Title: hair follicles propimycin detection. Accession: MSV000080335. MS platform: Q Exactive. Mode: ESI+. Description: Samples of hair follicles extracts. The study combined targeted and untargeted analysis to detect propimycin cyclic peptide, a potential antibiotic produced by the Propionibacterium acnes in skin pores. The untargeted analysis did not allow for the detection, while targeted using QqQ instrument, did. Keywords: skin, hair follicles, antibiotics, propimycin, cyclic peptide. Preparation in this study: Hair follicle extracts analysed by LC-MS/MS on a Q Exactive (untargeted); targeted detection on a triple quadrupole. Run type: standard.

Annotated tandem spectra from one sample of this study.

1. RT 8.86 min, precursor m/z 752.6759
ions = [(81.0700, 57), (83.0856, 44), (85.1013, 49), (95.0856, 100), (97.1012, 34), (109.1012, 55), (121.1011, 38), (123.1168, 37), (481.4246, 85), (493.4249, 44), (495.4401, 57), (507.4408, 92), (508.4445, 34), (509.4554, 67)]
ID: triacylglycerol; TG 43:1; C46H86O6; [M+NH4]+.
Peaks: 509.4554 = C32H61O4+; 507.4408 = C32H59O4+; 495.4401 = C31H59O4+; 493.4249 = C31H57O4+; 481.4246 = C30H57O4+; 109.1012 = C8H13+; 97.1012 = C7H13+; 95.0856 = C7H11+; 85.1013 = C6H13+; 83.0856 = C6H11+; 81.0700 = C6H9+

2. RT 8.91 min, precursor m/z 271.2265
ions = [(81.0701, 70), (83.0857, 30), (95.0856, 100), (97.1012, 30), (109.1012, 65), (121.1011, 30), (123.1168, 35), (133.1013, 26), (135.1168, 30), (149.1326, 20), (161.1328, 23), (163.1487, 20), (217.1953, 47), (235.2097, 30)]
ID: Ion C16H31O3+, likely [M+H]+ of C16H30O3; structure open. Estimated probability 0.90.
Peaks: 217.1953 = C16H25+ (3 H2O lost); 133.1013 = C10H13+ (C6H18O3 lost); 109.1012 = C8H13+ (C8H18O3 lost); 97.1012 = C7H13+ (C9H18O3 lost); 95.0856 = C7H11+ (C9H20O3 lost); 83.0857 = C6H11+ (C10H20O3 lost); 81.0701 = C6H9+ (C10H22O3 lost)

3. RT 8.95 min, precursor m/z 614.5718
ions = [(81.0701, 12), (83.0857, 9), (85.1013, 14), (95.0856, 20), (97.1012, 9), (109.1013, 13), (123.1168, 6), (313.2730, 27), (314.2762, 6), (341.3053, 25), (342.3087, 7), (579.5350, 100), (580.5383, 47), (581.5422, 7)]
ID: Head-group and chain ions give diacylglycerol: DG 16:0_18:0, C37H72O5, [M+NH4]+. The spectrum gives chain length, not branching or attachment site.
Peaks: 579.5350 = C37H71O4+ (H2O + NH3 lost); 341.3053 = C21H41O3+; 313.2730 = C19H37O3+; 109.1013 = C8H13+; 97.1012 = C7H13+; 95.0856 = C7H11+; 85.1013 = C6H13+; 83.0857 = C6H11+; 81.0701 = C6H9+

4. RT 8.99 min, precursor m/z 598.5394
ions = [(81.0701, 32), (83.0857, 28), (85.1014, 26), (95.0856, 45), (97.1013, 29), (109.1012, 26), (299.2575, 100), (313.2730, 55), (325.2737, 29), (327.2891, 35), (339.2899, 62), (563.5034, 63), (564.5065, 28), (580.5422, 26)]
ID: Level 3: DG 33:1 | C36H68O5 | [M+NH4]+. Only the total of carbons and double bonds is known.
Peaks: 563.5034 = C36H67O4+ (H2O + NH3 lost); 339.2899 = C21H39O3+; 327.2891 = C20H39O3+; 325.2737 = C20H37O3+; 313.2730 = C19H37O3+; 299.2575 = C18H35O3+; 109.1012 = C8H13+; 97.1013 = C7H13+; 95.0856 = C7H11+; 85.1014 = C6H13+; 83.0857 = C6H11+; 81.0701 = C6H9+

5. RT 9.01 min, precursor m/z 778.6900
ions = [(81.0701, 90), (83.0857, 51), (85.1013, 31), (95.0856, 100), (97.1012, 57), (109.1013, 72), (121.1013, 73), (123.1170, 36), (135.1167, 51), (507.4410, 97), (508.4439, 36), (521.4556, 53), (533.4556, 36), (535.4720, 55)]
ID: Level 3: TG 45:2 | C48H88O6 | [M+NH4]+.
Peaks: 535.4720 = C34H63O4+; 533.4556 = C34H61O4+; 521.4556 = C33H61O4+; 507.4410 = C32H59O4+; 109.1013 = C8H13+; 97.1012 = C7H13+; 95.0856 = C7H11+; 85.1013 = C6H13+; 83.0857 = C6H11+; 81.0701 = C6H9+

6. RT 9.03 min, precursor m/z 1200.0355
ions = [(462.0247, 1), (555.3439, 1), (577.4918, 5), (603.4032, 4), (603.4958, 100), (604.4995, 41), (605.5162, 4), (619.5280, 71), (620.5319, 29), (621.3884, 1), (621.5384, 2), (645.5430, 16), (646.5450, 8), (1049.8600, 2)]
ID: No confident match or formula.

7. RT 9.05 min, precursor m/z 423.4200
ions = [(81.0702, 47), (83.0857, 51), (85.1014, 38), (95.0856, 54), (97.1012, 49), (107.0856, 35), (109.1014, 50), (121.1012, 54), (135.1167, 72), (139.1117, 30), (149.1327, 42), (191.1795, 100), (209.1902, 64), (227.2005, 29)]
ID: Ion formula C28H55O2+; adduct and structure open. Likely class: Fatty Acyls. Estimated probability 0.96.
Peaks: 227.2005 = C14H27O2+ (C14H28 lost); 209.1902 = C14H25O+; 191.1795 = C14H23+; 139.1117 = C9H15O+; 109.1014 = C8H13+; 107.0856 = C8H11+; 97.1012 = C7H13+; 95.0856 = C7H11+; 85.1014 = C6H13+; 83.0857 = C6H11+; 81.0702 = C6H9+

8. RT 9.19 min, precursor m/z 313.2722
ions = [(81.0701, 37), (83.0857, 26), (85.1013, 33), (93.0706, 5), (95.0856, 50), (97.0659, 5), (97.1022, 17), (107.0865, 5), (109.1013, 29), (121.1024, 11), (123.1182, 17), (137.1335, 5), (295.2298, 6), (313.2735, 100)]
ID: Ion formula C19H37O3+; adduct and structure open. Possibly formed in the source. Estimated probability 0.97.
Peaks: 313.2735 = C19H37O3+ (precursor); 137.1335 = C10H17+ (C9H20O3 lost); 109.1013 = C8H13+; 107.0865 = C8H11+; 97.1022 = C7H13+; 95.0856 = C7H11+; 93.0706 = C7H9+; 85.1013 = C6H13+; 83.0857 = C6H11+; 81.0701 = C6H9+

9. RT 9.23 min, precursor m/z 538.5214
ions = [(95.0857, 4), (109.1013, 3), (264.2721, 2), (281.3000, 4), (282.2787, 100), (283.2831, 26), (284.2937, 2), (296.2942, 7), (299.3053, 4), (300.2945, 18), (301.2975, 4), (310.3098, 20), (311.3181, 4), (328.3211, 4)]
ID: Ion C34H68NO3+, likely [M+H]+ of C34H67NO3; structure open. Likely class: Fatty Acyls. Estimated probability 0.95.
Peaks: 310.3098 = C20H40NO+; 296.2942 = C19H38NO+; 282.2787 = C18H36NO+
Structure candidates for C34H67NO3 [M+H]+, most likely first: 2-(hexadecanoylamino)ethyl hexadecanoate, CCCCCCCCCCCCCCCC(=O)NCCOC(=O)CCCCCCCCCCCCCCC (0.25); N-hexadecanoyl-N-(2-hydroxyethyl)hexadecanamide, CCCCCCCCCCCCCCCC(=O)N(CCO)C(=O)CCCCCCCCCCCCCCC (0.06); other (0.69)

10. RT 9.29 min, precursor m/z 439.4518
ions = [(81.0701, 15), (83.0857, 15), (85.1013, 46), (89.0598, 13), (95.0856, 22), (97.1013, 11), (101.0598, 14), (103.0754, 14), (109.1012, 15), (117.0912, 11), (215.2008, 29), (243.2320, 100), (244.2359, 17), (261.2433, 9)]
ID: Ion C29H59O2+, likely [M+H]+ of C29H58O2; structure open. Likely class: Fatty Acyls. Estimated probability 0.97.
Peaks: 243.2320 = C15H31O2+ (C14H28 lost); 215.2008 = C13H27O2+; 117.0912 = C6H13O2+; 109.1012 = C8H13+; 103.0754 = C5H11O2+; 101.0598 = C5H9O2+; 97.1013 = C7H13+; 95.0856 = C7H11+; 85.1013 = C6H13+; 83.0857 = C6H11+; 81.0701 = C6H9+
Structure candidates for C29H58O2 [M+H]+, most likely first: CCCCCCCCCCCCCCOC(=O)CCCCCCCCCCC(C)CC (in silico) (0.10); tetradecyl pentadecanoate, CCCCCCCCCCCCCCOC(=O)CCCCCCCCCCCCCC (0.06); other (0.84)

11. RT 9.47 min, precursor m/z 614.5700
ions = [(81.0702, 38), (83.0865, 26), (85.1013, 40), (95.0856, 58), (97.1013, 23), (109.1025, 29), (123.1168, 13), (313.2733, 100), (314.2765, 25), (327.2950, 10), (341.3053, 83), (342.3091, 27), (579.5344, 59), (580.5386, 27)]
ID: Level 3: DG 16:0_18:0 | C37H72O5 | [M+NH4]+. The spectrum gives chain length, not branching or attachment site.
Peaks: 579.5344 = C37H71O4+ (H2O + NH3 lost); 341.3053 = C21H41O3+; 313.2733 = C19H37O3+; 97.1013 = C7H13+; 95.0856 = C7H11+; 85.1013 = C6H13+; 83.0865 = C6H11+; 81.0702 = C6H9+

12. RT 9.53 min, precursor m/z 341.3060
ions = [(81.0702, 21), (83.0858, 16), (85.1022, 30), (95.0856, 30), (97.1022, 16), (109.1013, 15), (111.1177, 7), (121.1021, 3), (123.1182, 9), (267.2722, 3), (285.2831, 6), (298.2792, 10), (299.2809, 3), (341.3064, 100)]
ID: Ion formula C21H41O3+; adduct and structure open. Possibly formed in the source. Estimated probability 0.92.
Peaks: 341.3064 = C21H41O3+ (precursor); 111.1177 = C8H15+; 109.1013 = C8H13+; 97.1022 = C7H13+; 95.0856 = C7H11+; 85.1022 = C6H13+; 83.0858 = C6H11+; 81.0702 = C6H9+

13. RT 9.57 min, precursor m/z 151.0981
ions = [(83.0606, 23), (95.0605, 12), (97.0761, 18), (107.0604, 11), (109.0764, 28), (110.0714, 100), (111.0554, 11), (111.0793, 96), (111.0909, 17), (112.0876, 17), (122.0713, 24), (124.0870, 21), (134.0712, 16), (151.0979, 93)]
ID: Ion formula C7H11N4+; adduct and structure open. Estimated probability 0.99.
Peaks: 151.0979 = C7H11N4+ (precursor); 134.0712 = C7H8N3+ (NH3 lost); 124.0870 = C6H10N3+ (HCN lost); 122.0713 = C6H8N3+ (CH3N lost); 112.0876 = C5H10N3+ (C2HN lost); 111.0909 = C6H11N2+ (CN2 lost); 110.0714 = C5H8N3+ (C2H3N lost); 109.0764 = C6H9N2+ (CH2N2 lost); 107.0604 = C6H7N2+ (CH4N2 lost); 97.0761 = C5H9N2+ (C2H2N2 lost); 95.0605 = C5H7N2+ (C2H4N2 lost); 83.0606 = C4H7N2+ (C3H4N2 lost)

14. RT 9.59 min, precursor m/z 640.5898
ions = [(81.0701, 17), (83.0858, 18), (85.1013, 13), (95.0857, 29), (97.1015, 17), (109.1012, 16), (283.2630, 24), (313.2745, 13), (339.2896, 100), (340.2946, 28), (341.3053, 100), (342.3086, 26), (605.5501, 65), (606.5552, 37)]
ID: Lipid: DG 18:0_18:1 (C39H74O5, [M+NH4]+).
Peaks: 605.5501 = C39H73O4+ (H2O + NH3 lost); 341.3053 = C21H41O3+; 339.2896 = C21H39O3+; 313.2745 = C19H37O3+; 283.2630 = C18H35O2+; 109.1012 = C8H13+; 97.1015 = C7H13+; 95.0857 = C7H11+; 85.1013 = C6H13+; 83.0858 = C6H11+; 81.0701 = C6H9+

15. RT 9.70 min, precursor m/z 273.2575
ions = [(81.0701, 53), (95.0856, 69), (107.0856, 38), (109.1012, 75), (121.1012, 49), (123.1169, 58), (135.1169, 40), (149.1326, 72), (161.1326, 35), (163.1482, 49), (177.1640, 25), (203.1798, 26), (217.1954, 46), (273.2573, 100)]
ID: Ion formula C20H33+; adduct and structure open. Estimated probability 1.00.
Peaks: 273.2573 = C20H33+ (precursor); 217.1954 = C16H25+ (C4H8 lost); 203.1798 = C15H23+ (C5H10 lost); 177.1640 = C13H21+ (C7H12 lost); 163.1482 = C12H19+ (C8H14 lost); 161.1326 = C12H17+ (C8H16 lost); 109.1012 = C8H13+ (C12H20 lost); 107.0856 = C8H11+ (C12H22 lost); 95.0856 = C7H11+ (C13H22 lost); 81.0701 = C6H9+ (C14H24 lost)

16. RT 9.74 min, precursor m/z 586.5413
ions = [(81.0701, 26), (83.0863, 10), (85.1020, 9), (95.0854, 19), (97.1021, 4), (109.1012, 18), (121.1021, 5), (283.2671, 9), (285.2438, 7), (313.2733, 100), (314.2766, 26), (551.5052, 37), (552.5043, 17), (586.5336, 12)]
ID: Lipid: DG 16:0_16:0 (C35H68O5, [M+NH4]+).
Peaks: 551.5052 = C35H67O4+ (H2O + NH3 lost); 313.2733 = C19H37O3+; 285.2438 = C17H33O3+; 109.1012 = C8H13+; 97.1021 = C7H13+; 95.0854 = C7H11+; 85.1020 = C6H13+; 83.0863 = C6H11+; 81.0701 = C6H9+

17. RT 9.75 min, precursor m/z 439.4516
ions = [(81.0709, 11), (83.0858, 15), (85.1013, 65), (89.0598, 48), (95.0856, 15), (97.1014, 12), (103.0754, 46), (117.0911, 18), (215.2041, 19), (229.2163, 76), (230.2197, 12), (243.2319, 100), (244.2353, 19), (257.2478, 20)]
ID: Ion C29H59O2+, likely [M+H]+ of C29H58O2; structure open. Likely class: Fatty Acyls. Estimated probability 0.96.
Peaks: 257.2478 = C16H33O2+ (C13H26 lost); 243.2319 = C15H31O2+ (C14H28 lost); 229.2163 = C14H29O2+; 117.0911 = C6H13O2+; 103.0754 = C5H11O2+; 97.1014 = C7H13+; 95.0856 = C7H11+; 85.1013 = C6H13+; 83.0858 = C6H11+; 81.0709 = C6H9+
Structure candidates for C29H58O2 [M+H]+, most likely first: CCCCCCCCCCCCCCOC(=O)CCCCCCCCCCC(C)CC (in silico) (0.10); tetradecyl pentadecanoate, CCCCCCCCCCCCCCOC(=O)CCCCCCCCCCCCCC (0.06); other (0.84)

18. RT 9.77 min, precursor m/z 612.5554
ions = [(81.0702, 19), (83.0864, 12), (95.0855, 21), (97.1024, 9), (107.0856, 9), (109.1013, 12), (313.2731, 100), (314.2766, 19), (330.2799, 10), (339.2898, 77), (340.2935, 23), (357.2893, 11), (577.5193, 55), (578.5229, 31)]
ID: Lipid: DG 16:0_18:1 (C37H70O5, [M+NH4]+).
Peaks: 577.5193 = C37H69O4+ (H2O + NH3 lost); 339.2898 = C21H39O3+; 330.2799 = C22H36NO+; 313.2731 = C19H37O3+; 109.1013 = C8H13+; 107.0856 = C8H11+; 95.0855 = C7H11+; 83.0864 = C6H11+; 81.0702 = C6H9+

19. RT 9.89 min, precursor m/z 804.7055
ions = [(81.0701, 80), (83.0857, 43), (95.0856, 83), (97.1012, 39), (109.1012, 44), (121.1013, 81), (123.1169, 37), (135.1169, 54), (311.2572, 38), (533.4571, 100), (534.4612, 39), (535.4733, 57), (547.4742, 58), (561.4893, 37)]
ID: Ion formula C50H94NO6+; adduct and structure open. Likely class: Glycerolipids. Estimated probability 1.00.
Peaks: 561.4893 = C36H65O4+; 547.4742 = C35H63O4+; 535.4733 = C34H63O4+; 533.4571 = C34H61O4+; 311.2572 = C19H35O3+; 109.1012 = C8H13+; 97.1012 = C7H13+; 95.0856 = C7H11+; 83.0857 = C6H11+; 81.0701 = C6H9+

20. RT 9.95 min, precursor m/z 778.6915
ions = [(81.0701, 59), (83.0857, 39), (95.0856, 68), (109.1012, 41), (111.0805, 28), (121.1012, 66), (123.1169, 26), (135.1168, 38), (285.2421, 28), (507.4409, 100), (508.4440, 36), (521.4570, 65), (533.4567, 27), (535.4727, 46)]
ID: [M+NH4]+ of TG 45:2, C48H88O6 (rule-based lipid annotation).
Peaks: 535.4727 = C34H63O4+; 533.4567 = C34H61O4+; 521.4570 = C33H61O4+; 507.4409 = C32H59O4+; 285.2421 = C17H33O3+; 111.0805 = C7H11O+; 109.1012 = C8H13+; 95.0856 = C7H11+; 83.0857 = C6H11+; 81.0701 = C6H9+

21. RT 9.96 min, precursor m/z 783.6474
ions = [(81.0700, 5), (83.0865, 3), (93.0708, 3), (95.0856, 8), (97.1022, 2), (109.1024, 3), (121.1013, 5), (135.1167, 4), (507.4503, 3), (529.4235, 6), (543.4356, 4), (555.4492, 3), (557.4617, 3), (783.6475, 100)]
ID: Ion formula probably C48H88NaO6+.
Peaks: 783.6475 = C48H88NaO6+ (precursor); 97.1022 = C7H13+; 95.0856 = C7H11+; 93.0708 = C7H9+; 83.0865 = C6H11+; 81.0700 = C6H9+

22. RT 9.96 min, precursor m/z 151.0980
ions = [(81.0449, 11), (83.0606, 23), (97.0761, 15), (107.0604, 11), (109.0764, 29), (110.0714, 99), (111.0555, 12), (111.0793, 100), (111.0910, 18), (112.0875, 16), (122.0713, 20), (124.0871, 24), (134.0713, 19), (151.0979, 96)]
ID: Ion formula C7H11N4+; adduct and structure open. Estimated probability 0.99.
Peaks: 151.0979 = C7H11N4+ (precursor); 134.0713 = C7H8N3+ (NH3 lost); 124.0871 = C6H10N3+ (HCN lost); 122.0713 = C6H8N3+ (CH3N lost); 112.0875 = C5H10N3+ (C2HN lost); 111.0910 = C6H11N2+ (CN2 lost); 110.0714 = C5H8N3+ (C2H3N lost); 109.0764 = C6H9N2+ (CH2N2 lost); 107.0604 = C6H7N2+ (CH4N2 lost); 97.0761 = C5H9N2+ (C2H2N2 lost); 83.0606 = C4H7N2+ (C3H4N2 lost); 81.0449 = C4H5N2+ (C3H6N2 lost)

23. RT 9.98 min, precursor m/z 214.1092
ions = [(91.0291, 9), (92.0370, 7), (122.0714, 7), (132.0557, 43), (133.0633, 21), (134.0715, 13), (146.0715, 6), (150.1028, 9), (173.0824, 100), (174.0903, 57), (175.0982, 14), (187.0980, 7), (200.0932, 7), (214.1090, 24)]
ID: Ion formula C11H12N5+; adduct and structure open. Estimated probability 0.96.
Peaks: 214.1090 = C11H12N5+ (precursor); 200.0932 = C10H10N5+ (CH2 lost); 187.0980 = C10H11N4+ (HCN lost); 175.0982 = C9H11N4+ (C2HN lost); 174.0903 = C9H10N4+•; 173.0824 = C9H9N4+ (C2H3N lost); 146.0715 = C8H8N3+ (C3H4N2 lost); 134.0715 = C7H8N3+ (C4H4N2 lost); 133.0633 = C7H7N3+•; 132.0557 = C7H6N3+ (C4H6N2 lost); 122.0714 = C6H8N3+ (C5H4N2 lost); 91.0291 = C5H3N2+ (C6H9N3 lost)
